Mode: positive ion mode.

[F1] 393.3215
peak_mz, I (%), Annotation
89.0607, 11, 
133.0861, 23, 
151.0976, 5, 
177.1134, 7, 
195.1232, 5, C8H19O5+
239.1500, 100, C10H23O6+
240.1538, 10, 
-> Likely formula C21H44O6 ([M+H]+, ion C21H45O6+). Estimated probability 0.99. Eluted at 386 s.
Candidates for C21H44O6 [M+H]+, with the chance of each: 2-[2-[2-[2-(2-undecoxyethoxy)ethoxy]ethoxy]ethoxy]ethanol, CCCCCCCCCCCOCCOCCOCCOCCOCCO: 0.18; CCCCCCCCCC(C)OCCOCCOCCOCCOCCO: 0.12; other: 0.70

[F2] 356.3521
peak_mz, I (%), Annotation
97.1005, 9, C7H13+
107.0863, 7, C8H11+
111.0803, 13, C7H11O+
111.1178, 7, C8H15+
114.0909, 7, C6H12NO+
123.1168, 9, C9H15+
125.0965, 12, C8H13O+
135.1162, 7, C10H15+
149.1326, 7, C11H17+
158.9991, 8, 
169.1971, 8, 
176.0901, 8, 
195.0766, 7, 
214.2195, 7, 
219.0150, 9, 
224.2127, 9, 
241.0988, 9, 
247.1088, 7, 
248.2445, 7, 
263.2494, 7, 
265.2523, 7, 
268.2738, 8, 
321.3123, 8, 
328.6729, 8, 
331.3020, 11, 
332.3014, 8, 
338.3416, 100, C22H44NO+ (loss of H2O)
339.3481, 30, 
-> The ion is C22H46NO2+. Estimated probability 0.97. Eluted at 442 s.

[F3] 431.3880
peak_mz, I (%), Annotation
93.0721, 14, 
95.0863, 14, C7H11+
132.0910, 8, 
133.1033, 9, 
139.1480, 14, C10H19+
147.1196, 14, 
157.0997, 8, 
159.1171, 18, C12H15+
159.1521, 9, 
167.1450, 8, 
176.1587, 10, 
181.1006, 8, 
200.1544, 9, 
216.1881, 12, C16H24+•
227.1774, 9, 
247.2426, 15, C18H31+
275.2690, 8, 
316.2716, 9, 
355.3408, 11, 
393.2553, 8, 
395.3665, 42, C29H47+ (loss of 2 H2O)
396.3665, 18, 
403.3246, 8, 
413.3769, 100, C29H49O+ (loss of H2O)
414.3799, 27, 
429.3227, 19, 
429.3719, 10, 
431.3896, 22, C29H51O2+ (precursor)
-> The ion is C29H51O2+. Estimated probability 0.99. Eluted at 425 s.

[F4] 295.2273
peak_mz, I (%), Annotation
93.0703, 13, C7H9+
95.0504, 7, 
99.0809, 6, C6H11O+
119.0856, 5, C9H11+
121.1014, 5, C9H13+
123.1168, 5, C9H15+
133.1017, 7, C10H13+
135.1170, 7, C10H15+
147.1197, 7, 
149.1333, 5, C11H17+
151.1123, 12, C10H15O+
152.1175, 6, 
153.0911, 5, C9H13O2+
155.1088, 5, 
161.1327, 8, C12H17+
173.1369, 5, 
175.1504, 5, 
177.1655, 5, 
179.1422, 10, C12H19O+
193.1241, 6, 
217.1951, 5, C16H25+ (loss of C2H6O3)
259.2072, 7, C18H27O+ (loss of 2 H2O)
260.2070, 5, 
276.1961, 7, 
277.2163, 100, C18H29O2+ (loss of H2O)
278.2200, 33, 
279.2325, 6, 
295.2273, 31, C18H31O3+ (precursor)
-> The ion is C18H31O3+. Estimated probability 1.00. Eluted at 382 s.

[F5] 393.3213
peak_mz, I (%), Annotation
89.0607, 16, 
133.0873, 35, 
151.0968, 3, 
177.1137, 5, 
239.1503, 100, C10H23O6+
240.1539, 12, 
-> Likely formula C21H44O6 ([M+H]+, ion C21H45O6+). Estimated probability 0.99. Eluted at 385 s.
Candidates for C21H44O6 [M+H]+, with the chance of each: 2-[2-[2-[2-(2-undecoxyethoxy)ethoxy]ethoxy]ethoxy]ethanol, CCCCCCCCCCCOCCOCCOCCOCCOCCO: 0.18; CCCCCCCCCC(C)OCCOCCOCCOCCOCCO: 0.12; other: 0.70

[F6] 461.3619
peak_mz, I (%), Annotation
95.0866, 14, C7H11+
107.0835, 9, 
171.1180, 15, 
185.1355, 22, 
197.1332, 14, C15H17+
213.1631, 10, C16H21+
225.1638, 9, C17H21+
227.1764, 11, 
239.1764, 15, 
257.1535, 16, 
257.1906, 10, C18H25O+
258.1600, 10, 
285.1833, 10, 
345.2762, 8, 
379.3359, 15, C28H43+ (loss of CH6O4)
397.3510, 13, 
398.3447, 12, 
401.3423, 13, C27H45O2+ (loss of C2H4O2)
414.3093, 8, 
415.3620, 18, 
425.3417, 100, C29H45O2+ (loss of 2 H2O)
426.3474, 32, 
441.3564, 9, 
442.3789, 9, 
443.3528, 43, C29H47O3+ (loss of H2O)
444.3599, 23, C29H48O3+•
459.3417, 10, 
461.3566, 14, 
-> The ion is C29H49O4+. Estimated probability 0.92. Eluted at 447 s.

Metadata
Source: Homo sapiens
MS platform: maXis
Preparation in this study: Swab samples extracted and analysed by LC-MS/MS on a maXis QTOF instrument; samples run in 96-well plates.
Run details: material: skin of right hand
Data set: Amazon skin and environmental samples
